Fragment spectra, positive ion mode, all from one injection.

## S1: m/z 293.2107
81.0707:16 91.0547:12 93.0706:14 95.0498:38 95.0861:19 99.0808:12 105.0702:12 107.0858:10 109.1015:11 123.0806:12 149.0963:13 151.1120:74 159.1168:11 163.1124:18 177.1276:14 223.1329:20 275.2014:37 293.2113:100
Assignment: Ion formula C18H29O3+; adduct and structure open. Retention 536 s.
Peak assignments: 81.0707 = C6H9+; 91.0547 = C7H7+; 93.0706 = C7H9+; 95.0498 = C6H7O+ (C12H22O2 lost); 95.0861 = C7H11+ (C11H18O3 lost); 99.0808 = C6H11O+ (C12H18O2 lost); 105.0702 = C8H9+ (C10H20O3 lost); 107.0858 = C8H11+ (C10H18O3 lost); 109.1015 = C8H13+ (C10H16O3 lost); 123.0806 = C8H11O+ (C10H18O2 lost); 149.0963 = C10H13O+ (C8H16O2 lost); 151.1120 = C10H15O+ (C8H14O2 lost); 159.1168 = C12H15+ (C6H14O3 lost); 163.1124 = C11H15O+ (C7H14O2 lost); 177.1276 = C12H17O+ (C6H12O2 lost); 223.1329 = C13H19O3+ (C5H10 lost); 275.2014 = C18H27O2+ (H2O lost); 293.2113 = precursor

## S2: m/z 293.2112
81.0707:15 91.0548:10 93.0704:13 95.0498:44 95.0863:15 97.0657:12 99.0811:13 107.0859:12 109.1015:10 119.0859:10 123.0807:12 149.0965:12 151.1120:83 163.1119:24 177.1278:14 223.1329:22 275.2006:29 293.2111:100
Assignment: Ion formula C18H29O3+; adduct and structure open. Retention 542 s.
Peak assignments: 81.0707 = C6H9+; 91.0548 = C7H7+; 93.0704 = C7H9+; 95.0498 = C6H7O+ (C12H22O2 lost); 95.0863 = C7H11+ (C11H18O3 lost); 97.0657 = C6H9O+ (C12H20O2 lost); 99.0811 = C6H11O+ (C12H18O2 lost); 107.0859 = C8H11+ (C10H18O3 lost); 109.1015 = C8H13+ (C10H16O3 lost); 119.0859 = C9H11+ (C9H18O3 lost); 123.0807 = C8H11O+ (C10H18O2 lost); 149.0965 = C10H13O+ (C8H16O2 lost); 151.1120 = C10H15O+ (C8H14O2 lost); 163.1119 = C11H15O+ (C7H14O2 lost); 177.1278 = C12H17O+ (C6H12O2 lost); 223.1329 = C13H19O3+ (C5H10 lost); 275.2006 = C18H27O2+ (H2O lost); 293.2111 = precursor

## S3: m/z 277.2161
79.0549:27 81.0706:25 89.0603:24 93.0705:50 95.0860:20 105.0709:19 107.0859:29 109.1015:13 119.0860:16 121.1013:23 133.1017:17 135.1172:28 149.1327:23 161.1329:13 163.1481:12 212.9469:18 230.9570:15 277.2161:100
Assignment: Ion formula C18H29O2+; adduct and structure open. Retention 546 s.
Peak assignments: 79.0549 = C6H7+ (C12H22O2 lost); 81.0706 = C6H9+ (C12H20O2 lost); 93.0705 = C7H9+ (C11H20O2 lost); 95.0860 = C7H11+ (C11H18O2 lost); 105.0709 = C8H9+ (C10H20O2 lost); 107.0859 = C8H11+ (C10H18O2 lost); 109.1015 = C8H13+ (C10H16O2 lost); 119.0860 = C9H11+ (C9H18O2 lost); 121.1013 = C9H13+ (C9H16O2 lost); 133.1017 = C10H13+ (C8H16O2 lost); 135.1172 = C10H15+ (C8H14O2 lost); 149.1327 = C11H17+ (C7H12O2 lost); 161.1329 = C12H17+ (C6H12O2 lost); 163.1481 = C12H19+ (C6H10O2 lost); 277.2161 = precursor

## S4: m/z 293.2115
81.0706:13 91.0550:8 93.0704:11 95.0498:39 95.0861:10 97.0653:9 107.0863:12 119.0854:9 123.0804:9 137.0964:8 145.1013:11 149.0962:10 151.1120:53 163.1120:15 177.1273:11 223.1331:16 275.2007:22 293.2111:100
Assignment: Ion formula C18H29O3+; adduct and structure open. Retention 547 s.
Peak assignments: 81.0706 = C6H9+; 91.0550 = C7H7+; 93.0704 = C7H9+; 95.0498 = C6H7O+ (C12H22O2 lost); 95.0861 = C7H11+ (C11H18O3 lost); 97.0653 = C6H9O+ (C12H20O2 lost); 107.0863 = C8H11+ (C10H18O3 lost); 119.0854 = C9H11+ (C9H18O3 lost); 123.0804 = C8H11O+ (C10H18O2 lost); 137.0964 = C9H13O+ (C9H16O2 lost); 145.1013 = C11H13+ (C7H16O3 lost); 149.0962 = C10H13O+ (C8H16O2 lost); 151.1120 = C10H15O+ (C8H14O2 lost); 163.1120 = C11H15O+ (C7H14O2 lost); 177.1273 = C12H17O+ (C6H12O2 lost); 223.1331 = C13H19O3+ (C5H10 lost); 275.2007 = C18H27O2+ (H2O lost); 293.2111 = precursor

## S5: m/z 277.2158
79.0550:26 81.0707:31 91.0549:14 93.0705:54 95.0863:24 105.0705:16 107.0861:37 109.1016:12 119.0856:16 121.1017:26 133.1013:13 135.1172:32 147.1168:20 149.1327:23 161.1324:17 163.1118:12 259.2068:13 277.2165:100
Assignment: Ion formula C18H29O2+; adduct and structure open. Retention 551 s.
Peak assignments: 79.0550 = C6H7+ (C12H22O2 lost); 81.0707 = C6H9+ (C12H20O2 lost); 91.0549 = C7H7+ (C11H22O2 lost); 93.0705 = C7H9+ (C11H20O2 lost); 95.0863 = C7H11+ (C11H18O2 lost); 105.0705 = C8H9+ (C10H20O2 lost); 107.0861 = C8H11+ (C10H18O2 lost); 109.1016 = C8H13+ (C10H16O2 lost); 119.0856 = C9H11+ (C9H18O2 lost); 121.1017 = C9H13+ (C9H16O2 lost); 133.1013 = C10H13+ (C8H16O2 lost); 135.1172 = C10H15+ (C8H14O2 lost); 147.1168 = C11H15+ (C7H14O2 lost); 149.1327 = C11H17+ (C7H12O2 lost); 161.1324 = C12H17+ (C6H12O2 lost); 163.1118 = C11H15O+ (C7H14O lost); 259.2068 = C18H27O+ (H2O lost); 277.2165 = precursor

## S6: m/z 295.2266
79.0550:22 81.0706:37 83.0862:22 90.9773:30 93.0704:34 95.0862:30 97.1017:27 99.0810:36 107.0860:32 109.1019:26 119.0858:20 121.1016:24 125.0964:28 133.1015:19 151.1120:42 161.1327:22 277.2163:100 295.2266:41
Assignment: Ion formula C18H31O3+; adduct and structure open. Retention 553 s.
Peak assignments: 79.0550 = C6H7+; 81.0706 = C6H9+; 83.0862 = C6H11+; 93.0704 = C7H9+; 95.0862 = C7H11+; 97.1017 = C7H13+ (C11H18O3 lost); 99.0810 = C6H11O+ (C12H20O2 lost); 107.0860 = C8H11+ (C10H20O3 lost); 109.1019 = C8H13+ (C10H18O3 lost); 119.0858 = C9H11+ (C9H20O3 lost); 121.1016 = C9H13+ (C9H18O3 lost); 125.0964 = C8H13O+ (C10H18O2 lost); 133.1015 = C10H13+ (C8H18O3 lost); 151.1120 = C10H15O+ (C8H16O2 lost); 161.1327 = C12H17+ (C6H14O3 lost); 277.2163 = C18H29O2+ (H2O lost); 295.2266 = precursor

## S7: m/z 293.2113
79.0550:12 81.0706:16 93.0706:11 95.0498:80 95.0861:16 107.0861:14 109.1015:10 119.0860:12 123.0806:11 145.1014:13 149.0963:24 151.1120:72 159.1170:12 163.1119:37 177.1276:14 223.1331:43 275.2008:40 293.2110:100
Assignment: Ion formula C18H29O3+; adduct and structure open. Retention 554 s.
Peak assignments: 79.0550 = C6H7+; 81.0706 = C6H9+; 93.0706 = C7H9+; 95.0498 = C6H7O+ (C12H22O2 lost); 95.0861 = C7H11+ (C11H18O3 lost); 107.0861 = C8H11+ (C10H18O3 lost); 109.1015 = C8H13+ (C10H16O3 lost); 119.0860 = C9H11+ (C9H18O3 lost); 123.0806 = C8H11O+ (C10H18O2 lost); 145.1014 = C11H13+ (C7H16O3 lost); 149.0963 = C10H13O+ (C8H16O2 lost); 151.1120 = C10H15O+ (C8H14O2 lost); 159.1170 = C12H15+ (C6H14O3 lost); 163.1119 = C11H15O+ (C7H14O2 lost); 177.1276 = C12H17O+ (C6H12O2 lost); 223.1331 = C13H19O3+ (C5H10 lost); 275.2008 = C18H27O2+ (H2O lost); 293.2110 = precursor

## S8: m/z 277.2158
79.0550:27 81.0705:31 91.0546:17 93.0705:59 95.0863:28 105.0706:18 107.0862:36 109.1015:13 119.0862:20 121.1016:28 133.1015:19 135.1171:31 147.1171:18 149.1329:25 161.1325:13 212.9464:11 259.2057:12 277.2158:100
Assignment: Ion formula C18H29O2+; adduct and structure open. Retention 557 s.
Peak assignments: 79.0550 = C6H7+ (C12H22O2 lost); 81.0705 = C6H9+ (C12H20O2 lost); 91.0546 = C7H7+ (C11H22O2 lost); 93.0705 = C7H9+ (C11H20O2 lost); 95.0863 = C7H11+ (C11H18O2 lost); 105.0706 = C8H9+ (C10H20O2 lost); 107.0862 = C8H11+ (C10H18O2 lost); 109.1015 = C8H13+ (C10H16O2 lost); 119.0862 = C9H11+ (C9H18O2 lost); 121.1016 = C9H13+ (C9H16O2 lost); 133.1015 = C10H13+ (C8H16O2 lost); 135.1171 = C10H15+ (C8H14O2 lost); 147.1171 = C11H15+ (C7H14O2 lost); 149.1329 = C11H17+ (C7H12O2 lost); 161.1325 = C12H17+ (C6H12O2 lost); 259.2057 = C18H27O+ (H2O lost); 277.2158 = precursor

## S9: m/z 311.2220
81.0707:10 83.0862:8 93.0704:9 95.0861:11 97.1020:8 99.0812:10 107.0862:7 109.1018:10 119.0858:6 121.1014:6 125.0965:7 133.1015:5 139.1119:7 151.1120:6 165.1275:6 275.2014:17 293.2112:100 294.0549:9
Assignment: Ion formula C18H31O4+; adduct and structure open. Retention 559 s.
Peak assignments: 81.0707 = C6H9+; 83.0862 = C6H11+; 93.0704 = C7H9+; 95.0861 = C7H11+; 97.1020 = C7H13+; 99.0812 = C6H11O+; 107.0862 = C8H11+; 109.1018 = C8H13+; 119.0858 = C9H11+ (C9H20O4 lost); 121.1014 = C9H13+ (C9H18O4 lost); 125.0965 = C8H13O+ (C10H18O3 lost); 133.1015 = C10H13+ (C8H18O4 lost); 139.1119 = C9H15O+ (C9H16O3 lost); 151.1120 = C10H15O+ (C8H16O3 lost); 165.1275 = C11H17O+ (C7H14O3 lost); 275.2014 = C18H27O2+ (2 H2O lost); 293.2112 = C18H29O3+ (H2O lost)

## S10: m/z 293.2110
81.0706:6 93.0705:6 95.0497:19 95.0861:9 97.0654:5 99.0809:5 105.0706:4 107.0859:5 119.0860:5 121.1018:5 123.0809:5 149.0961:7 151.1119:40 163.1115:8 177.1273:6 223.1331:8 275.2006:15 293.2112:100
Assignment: Ion formula C18H29O3+; adduct and structure open. Retention 560 s.
Peak assignments: 81.0706 = C6H9+; 93.0705 = C7H9+; 95.0497 = C6H7O+ (C12H22O2 lost); 95.0861 = C7H11+ (C11H18O3 lost); 97.0654 = C6H9O+ (C12H20O2 lost); 99.0809 = C6H11O+ (C12H18O2 lost); 105.0706 = C8H9+ (C10H20O3 lost); 107.0859 = C8H11+ (C10H18O3 lost); 119.0860 = C9H11+ (C9H18O3 lost); 121.1018 = C9H13+ (C9H16O3 lost); 123.0809 = C8H11O+ (C10H18O2 lost); 149.0961 = C10H13O+ (C8H16O2 lost); 151.1119 = C10H15O+ (C8H14O2 lost); 163.1115 = C11H15O+ (C7H14O2 lost); 177.1273 = C12H17O+ (C6H12O2 lost); 223.1331 = C13H19O3+ (C5H10 lost); 275.2006 = C18H27O2+ (H2O lost); 293.2112 = precursor

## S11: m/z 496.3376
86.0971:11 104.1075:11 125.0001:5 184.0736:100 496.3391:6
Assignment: Fragments are those of a lysophosphatidylcholine. Mass fits LPC 16:0, C24H50NO7P, as [M+H]+. Retention 560 s.
Peak assignments: 86.0971 = C5H12N+; 104.1075 = C5H14NO+; 125.0001 = C2H6O4P+; 184.0736 = C5H15NO4P+; 496.3391 = precursor

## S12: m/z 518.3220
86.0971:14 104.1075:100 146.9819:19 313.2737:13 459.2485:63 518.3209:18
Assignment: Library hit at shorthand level: LPC 16:0 | C24H50NO7P | [M+Na]+. Retention 562 s.
Peak assignments: 86.0971 = C5H12N+; 104.1075 = C5H14NO+; 146.9819 = C2H5NaO4P+; 313.2737 = C19H37O3+; 459.2485 = C21H41NaO7P+ (C3H9N lost); 518.3209 = precursor

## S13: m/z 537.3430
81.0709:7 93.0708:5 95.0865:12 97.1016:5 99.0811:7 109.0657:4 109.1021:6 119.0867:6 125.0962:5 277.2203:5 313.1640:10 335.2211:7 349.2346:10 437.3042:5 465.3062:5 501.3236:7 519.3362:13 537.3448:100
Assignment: Ion formula C30H49O8+; adduct and structure open. Retention 563 s.
Peak assignments: 81.0709 = C6H9+; 93.0708 = C7H9+; 95.0865 = C7H11+; 97.1016 = C7H13+; 99.0811 = C6H11O+; 109.0657 = C7H9O+; 109.1021 = C8H13+; 119.0867 = C9H11+; 125.0962 = C8H13O+; 313.1640 = C16H25O6+; 335.2211 = C20H31O4+; 501.3236 = C30H45O6+ (2 H2O lost); 519.3362 = C30H47O7+ (H2O lost); 537.3448 = precursor
Structure candidates for C30H48O8 [M+H]+, most likely first: CCC(O)C(C)C1OC1CC(C)C=CC=C(C)C1OC(=O)CC(O)CCC(C)(O)C(CC(=O)O)C=CC1C: 0.15; Pladienolide B, CCC(O)C(C)C1OC1CC(C)C=CC=C(C)C1OC(=O)CC(O)CCC(C)(O)C(OC(C)=O)C=CC1C: 0.14; other: 0.71

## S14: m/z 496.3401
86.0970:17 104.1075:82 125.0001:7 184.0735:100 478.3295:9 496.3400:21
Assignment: LPC 16:0, C24H50NO7P, [M+H]+; lysophosphatidylcholine by its class-specific fragments. Retention 564 s.
Peak assignments: 86.0970 = C5H12N+; 104.1075 = C5H14NO+; 125.0001 = C2H6O4P+; 184.0735 = C5H15NO4P+; 478.3295 = C24H49NO6P+ (H2O lost); 496.3400 = precursor

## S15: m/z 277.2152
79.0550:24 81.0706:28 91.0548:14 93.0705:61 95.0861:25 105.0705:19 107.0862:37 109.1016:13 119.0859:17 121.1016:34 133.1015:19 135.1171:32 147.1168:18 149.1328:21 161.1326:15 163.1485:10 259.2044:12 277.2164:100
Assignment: Ion formula C18H29O2+; adduct and structure open. Retention 565 s.
Peak assignments: 79.0550 = C6H7+ (C12H22O2 lost); 81.0706 = C6H9+ (C12H20O2 lost); 91.0548 = C7H7+ (C11H22O2 lost); 93.0705 = C7H9+ (C11H20O2 lost); 95.0861 = C7H11+ (C11H18O2 lost); 105.0705 = C8H9+ (C10H20O2 lost); 107.0862 = C8H11+ (C10H18O2 lost); 109.1016 = C8H13+ (C10H16O2 lost); 119.0859 = C9H11+ (C9H18O2 lost); 121.1016 = C9H13+ (C9H16O2 lost); 133.1015 = C10H13+ (C8H16O2 lost); 135.1171 = C10H15+ (C8H14O2 lost); 147.1168 = C11H15+ (C7H14O2 lost); 149.1328 = C11H17+ (C7H12O2 lost); 161.1326 = C12H17+ (C6H12O2 lost); 163.1485 = C12H19+ (C6H10O2 lost); 277.2164 = precursor

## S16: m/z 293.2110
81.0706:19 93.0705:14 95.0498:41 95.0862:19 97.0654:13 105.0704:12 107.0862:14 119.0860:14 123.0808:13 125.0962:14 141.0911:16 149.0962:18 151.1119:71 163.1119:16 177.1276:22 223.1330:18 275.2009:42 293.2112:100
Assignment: Ion formula C18H29O3+; adduct and structure open. Retention 566 s.
Peak assignments: 81.0706 = C6H9+; 93.0705 = C7H9+; 95.0498 = C6H7O+ (C12H22O2 lost); 95.0862 = C7H11+ (C11H18O3 lost); 97.0654 = C6H9O+ (C12H20O2 lost); 105.0704 = C8H9+ (C10H20O3 lost); 107.0862 = C8H11+ (C10H18O3 lost); 119.0860 = C9H11+ (C9H18O3 lost); 123.0808 = C8H11O+ (C10H18O2 lost); 125.0962 = C8H13O+ (C10H16O2 lost); 141.0911 = C8H13O2+ (C10H16O lost); 149.0962 = C10H13O+ (C8H16O2 lost); 151.1119 = C10H15O+ (C8H14O2 lost); 163.1119 = C11H15O+ (C7H14O2 lost); 177.1276 = C12H17O+ (C6H12O2 lost); 223.1330 = C13H19O3+ (C5H10 lost); 275.2009 = C18H27O2+ (H2O lost); 293.2112 = precursor

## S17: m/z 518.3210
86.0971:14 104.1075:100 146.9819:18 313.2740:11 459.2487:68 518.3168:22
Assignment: [M+Na]+ of LPC 16:0, C24H50NO7P; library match, given at the level the spectrum supports. Retention 568 s.
Peak assignments: 86.0971 = C5H12N+; 104.1075 = C5H14NO+; 146.9819 = C2H5NaO4P+; 313.2740 = C19H37O3+; 459.2487 = C21H41NaO7P+ (C3H9N lost)

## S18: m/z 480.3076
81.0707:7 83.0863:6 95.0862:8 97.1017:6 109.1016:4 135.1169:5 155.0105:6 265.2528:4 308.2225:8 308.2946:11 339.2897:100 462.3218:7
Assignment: Fragments are those of a lysophosphatidylethanolamine. Mass fits LPE 18:1, C23H46NO7P, as [M+H]+. Retention 569 s.
Peak assignments: 81.0707 = C6H9+; 83.0863 = C6H11+; 95.0862 = C7H11+; 97.1017 = C7H13+; 109.1016 = C8H13+; 135.1169 = C10H15+; 155.0105 = C3H8O5P+; 265.2528 = C18H33O+; 308.2946 = C20H38NO+ (C3H9O6P lost); 339.2897 = C21H39O3+ (C2H8NO4P lost)

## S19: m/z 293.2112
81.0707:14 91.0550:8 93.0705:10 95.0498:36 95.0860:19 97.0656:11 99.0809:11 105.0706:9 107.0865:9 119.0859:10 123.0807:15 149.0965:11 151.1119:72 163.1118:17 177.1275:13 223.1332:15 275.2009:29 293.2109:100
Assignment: Ion formula C18H29O3+; adduct and structure open. Retention 572 s.
Peak assignments: 81.0707 = C6H9+; 91.0550 = C7H7+; 93.0705 = C7H9+; 95.0498 = C6H7O+ (C12H22O2 lost); 95.0860 = C7H11+ (C11H18O3 lost); 97.0656 = C6H9O+ (C12H20O2 lost); 99.0809 = C6H11O+ (C12H18O2 lost); 105.0706 = C8H9+ (C10H20O3 lost); 107.0865 = C8H11+ (C10H18O3 lost); 119.0859 = C9H11+ (C9H18O3 lost); 123.0807 = C8H11O+ (C10H18O2 lost); 149.0965 = C10H13O+ (C8H16O2 lost); 151.1119 = C10H15O+ (C8H14O2 lost); 163.1118 = C11H15O+ (C7H14O2 lost); 177.1275 = C12H17O+ (C6H12O2 lost); 223.1332 = C13H19O3+ (C5H10 lost); 275.2009 = C18H27O2+ (H2O lost); 293.2109 = precursor

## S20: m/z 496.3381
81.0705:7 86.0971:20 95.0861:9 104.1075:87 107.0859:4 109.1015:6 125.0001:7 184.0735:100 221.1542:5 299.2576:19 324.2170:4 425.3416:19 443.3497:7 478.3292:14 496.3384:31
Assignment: Level 3: LPC 16:0 | C24H50NO7P | [M+H]+. Retention 572 s.
Peak assignments: 81.0705 = C6H9+; 86.0971 = C5H12N+; 95.0861 = C7H11+; 104.1075 = C5H14NO+; 107.0859 = C8H11+; 109.1015 = C8H13+; 125.0001 = C2H6O4P+; 184.0735 = C5H15NO4P+; 221.1542 = C14H21O2+; 299.2576 = C18H35O3+ (C6H16NO4P lost); 425.3416 = C22H50O5P+ (C2HNO2 lost); 478.3292 = C24H49NO6P+ (H2O lost); 496.3384 = precursor

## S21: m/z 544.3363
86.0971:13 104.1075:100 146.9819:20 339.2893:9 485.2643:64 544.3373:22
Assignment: Lipid LPC 18:1 (C26H52NO7P, [M+Na]+), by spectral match. Retention 573 s.
Peak assignments: 86.0971 = C5H12N+; 104.1075 = C5H14NO+; 146.9819 = C2H5NaO4P+; 485.2643 = C23H43NaO7P+ (C3H9N lost); 544.3373 = precursor

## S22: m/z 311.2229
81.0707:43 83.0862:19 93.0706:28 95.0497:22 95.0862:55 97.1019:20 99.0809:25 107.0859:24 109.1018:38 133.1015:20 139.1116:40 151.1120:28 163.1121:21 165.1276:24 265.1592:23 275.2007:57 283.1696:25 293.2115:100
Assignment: Ion formula C18H31O4+; adduct and structure open. Retention 574 s.
Peak assignments: 81.0707 = C6H9+; 83.0862 = C6H11+; 93.0706 = C7H9+; 95.0497 = C6H7O+; 95.0862 = C7H11+; 97.1019 = C7H13+; 99.0809 = C6H11O+; 107.0859 = C8H11+; 109.1018 = C8H13+; 133.1015 = C10H13+ (C8H18O4 lost); 139.1116 = C9H15O+ (C9H16O3 lost); 151.1120 = C10H15O+ (C8H16O3 lost); 163.1121 = C11H15O+ (C7H16O3 lost); 165.1276 = C11H17O+ (C7H14O3 lost); 275.2007 = C18H27O2+ (2 H2O lost); 293.2115 = C18H29O3+ (H2O lost)

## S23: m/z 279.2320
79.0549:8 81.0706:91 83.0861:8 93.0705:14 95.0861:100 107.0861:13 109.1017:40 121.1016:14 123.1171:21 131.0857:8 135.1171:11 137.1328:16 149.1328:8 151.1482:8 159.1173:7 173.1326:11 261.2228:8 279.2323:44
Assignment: FA 18:3, C18H30O2, [M+H]+ (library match). Retention 576 s.
Peak assignments: 79.0549 = C6H7+; 81.0706 = C6H9+ (C12H22O2 lost); 83.0861 = C6H11+ (C12H20O2 lost); 93.0705 = C7H9+ (C11H22O2 lost); 95.0861 = C7H11+ (C11H20O2 lost); 107.0861 = C8H11+ (C10H20O2 lost); 109.1017 = C8H13+ (C10H18O2 lost); 121.1016 = C9H13+ (C9H18O2 lost); 123.1171 = C9H15+ (C9H16O2 lost); 131.0857 = C10H11+ (C8H20O2 lost); 135.1171 = C10H15+ (C8H16O2 lost); 137.1328 = C10H17+ (C8H14O2 lost); 149.1328 = C11H17+ (C7H14O2 lost); 151.1482 = C11H19+ (C7H12O2 lost); 261.2228 = C18H29O+ (H2O lost); 279.2323 = precursor

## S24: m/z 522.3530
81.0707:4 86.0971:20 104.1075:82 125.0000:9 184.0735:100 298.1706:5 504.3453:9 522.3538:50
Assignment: Lipid: LPC 18:1 (C26H52NO7P, [M+H]+). Retention 577 s.
Peak assignments: 81.0707 = C6H9+; 86.0971 = C5H12N+; 104.1075 = C5H14NO+; 125.0000 = C2H6O4P+; 184.0735 = C5H15NO4P+; 504.3453 = C26H51NO6P+ (H2O lost); 522.3538 = precursor

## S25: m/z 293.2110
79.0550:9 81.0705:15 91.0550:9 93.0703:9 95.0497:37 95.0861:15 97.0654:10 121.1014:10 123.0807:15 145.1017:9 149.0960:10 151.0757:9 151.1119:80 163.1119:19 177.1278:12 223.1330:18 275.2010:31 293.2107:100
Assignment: Ion formula C18H29O3+; adduct and structure open. Retention 577 s.
Peak assignments: 79.0550 = C6H7+; 81.0705 = C6H9+; 91.0550 = C7H7+; 93.0703 = C7H9+; 95.0497 = C6H7O+ (C12H22O2 lost); 95.0861 = C7H11+ (C11H18O3 lost); 97.0654 = C6H9O+ (C12H20O2 lost); 121.1014 = C9H13+ (C9H16O3 lost); 123.0807 = C8H11O+ (C10H18O2 lost); 145.1017 = C11H13+ (C7H16O3 lost); 149.0960 = C10H13O+ (C8H16O2 lost); 151.0757 = C9H11O2+ (C9H18O lost); 151.1119 = C10H15O+ (C8H14O2 lost); 163.1119 = C11H15O+ (C7H14O2 lost); 177.1278 = C12H17O+ (C6H12O2 lost); 223.1330 = C13H19O3+ (C5H10 lost); 275.2010 = C18H27O2+ (H2O lost); 293.2107 = precursor

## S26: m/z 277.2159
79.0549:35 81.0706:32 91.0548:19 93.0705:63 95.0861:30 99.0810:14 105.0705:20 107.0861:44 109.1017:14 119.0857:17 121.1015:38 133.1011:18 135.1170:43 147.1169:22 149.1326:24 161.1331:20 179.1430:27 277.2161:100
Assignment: Ion formula C18H29O2+; adduct and structure open. Retention 578 s.
Peak assignments: 79.0549 = C6H7+ (C12H22O2 lost); 81.0706 = C6H9+ (C12H20O2 lost); 91.0548 = C7H7+ (C11H22O2 lost); 93.0705 = C7H9+ (C11H20O2 lost); 95.0861 = C7H11+ (C11H18O2 lost); 99.0810 = C6H11O+ (C12H18O lost); 105.0705 = C8H9+ (C10H20O2 lost); 107.0861 = C8H11+ (C10H18O2 lost); 109.1017 = C8H13+ (C10H16O2 lost); 119.0857 = C9H11+ (C9H18O2 lost); 121.1015 = C9H13+ (C9H16O2 lost); 133.1011 = C10H13+ (C8H16O2 lost); 135.1170 = C10H15+ (C8H14O2 lost); 147.1169 = C11H15+ (C7H14O2 lost); 149.1326 = C11H17+ (C7H12O2 lost); 161.1331 = C12H17+ (C6H12O2 lost); 179.1430 = C12H19O+ (C6H10O lost); 277.2161 = precursor

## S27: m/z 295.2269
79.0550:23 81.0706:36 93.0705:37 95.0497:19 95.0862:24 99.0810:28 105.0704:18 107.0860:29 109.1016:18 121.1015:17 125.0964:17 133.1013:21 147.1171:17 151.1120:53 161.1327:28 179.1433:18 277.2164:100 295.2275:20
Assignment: Ion formula C18H31O3+; adduct and structure open. Retention 583 s.
Peak assignments: 79.0550 = C6H7+; 81.0706 = C6H9+; 93.0705 = C7H9+; 95.0497 = C6H7O+; 95.0862 = C7H11+; 99.0810 = C6H11O+ (C12H20O2 lost); 105.0704 = C8H9+ (C10H22O3 lost); 107.0860 = C8H11+ (C10H20O3 lost); 109.1016 = C8H13+ (C10H18O3 lost); 121.1015 = C9H13+ (C9H18O3 lost); 125.0964 = C8H13O+ (C10H18O2 lost); 133.1013 = C10H13+ (C8H18O3 lost); 147.1171 = C11H15+ (C7H16O3 lost); 151.1120 = C10H15O+ (C8H16O2 lost); 161.1327 = C12H17+ (C6H14O3 lost); 179.1433 = C12H19O+ (C6H12O2 lost); 277.2164 = C18H29O2+ (H2O lost); 295.2275 = precursor

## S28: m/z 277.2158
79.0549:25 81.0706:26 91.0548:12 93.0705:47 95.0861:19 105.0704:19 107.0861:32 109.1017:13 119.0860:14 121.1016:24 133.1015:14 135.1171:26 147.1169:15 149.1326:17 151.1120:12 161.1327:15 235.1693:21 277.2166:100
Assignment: Ion formula C18H29O2+; adduct and structure open. Retention 584 s.
Peak assignments: 79.0549 = C6H7+ (C12H22O2 lost); 81.0706 = C6H9+ (C12H20O2 lost); 91.0548 = C7H7+ (C11H22O2 lost); 93.0705 = C7H9+ (C11H20O2 lost); 95.0861 = C7H11+ (C11H18O2 lost); 105.0704 = C8H9+ (C10H20O2 lost); 107.0861 = C8H11+ (C10H18O2 lost); 109.1017 = C8H13+ (C10H16O2 lost); 119.0860 = C9H11+ (C9H18O2 lost); 121.1016 = C9H13+ (C9H16O2 lost); 133.1015 = C10H13+ (C8H16O2 lost); 135.1171 = C10H15+ (C8H14O2 lost); 147.1169 = C11H15+ (C7H14O2 lost); 149.1326 = C11H17+ (C7H12O2 lost); 151.1120 = C10H15O+ (C8H14O lost); 161.1327 = C12H17+ (C6H12O2 lost); 235.1693 = C15H23O2+ (C3H6 lost); 277.2166 = precursor

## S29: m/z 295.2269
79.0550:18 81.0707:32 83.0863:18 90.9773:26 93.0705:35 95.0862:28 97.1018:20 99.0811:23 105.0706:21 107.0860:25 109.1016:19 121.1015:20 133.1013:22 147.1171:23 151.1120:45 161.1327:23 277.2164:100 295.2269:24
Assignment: Ion formula C18H31O3+; adduct and structure open. Retention 588 s.
Peak assignments: 79.0550 = C6H7+; 81.0707 = C6H9+; 83.0863 = C6H11+; 93.0705 = C7H9+; 95.0862 = C7H11+; 97.1018 = C7H13+ (C11H18O3 lost); 99.0811 = C6H11O+ (C12H20O2 lost); 105.0706 = C8H9+ (C10H22O3 lost); 107.0860 = C8H11+ (C10H20O3 lost); 109.1016 = C8H13+ (C10H18O3 lost); 121.1015 = C9H13+ (C9H18O3 lost); 133.1013 = C10H13+ (C8H18O3 lost); 147.1171 = C11H15+ (C7H16O3 lost); 151.1120 = C10H15O+ (C8H16O2 lost); 161.1327 = C12H17+ (C6H14O3 lost); 277.2164 = C18H29O2+ (H2O lost); 295.2269 = precursor

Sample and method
Sample origin: Mus musculus
Acquired on: Q Exactive
Run details: extract: methanol-water (4:1); method: C18 reverse phase, positive ESI, Q Exactive; treatment: iron-enriched diet (0.6% Fe); health: healthy; material: feces; time: day 75
Dataset: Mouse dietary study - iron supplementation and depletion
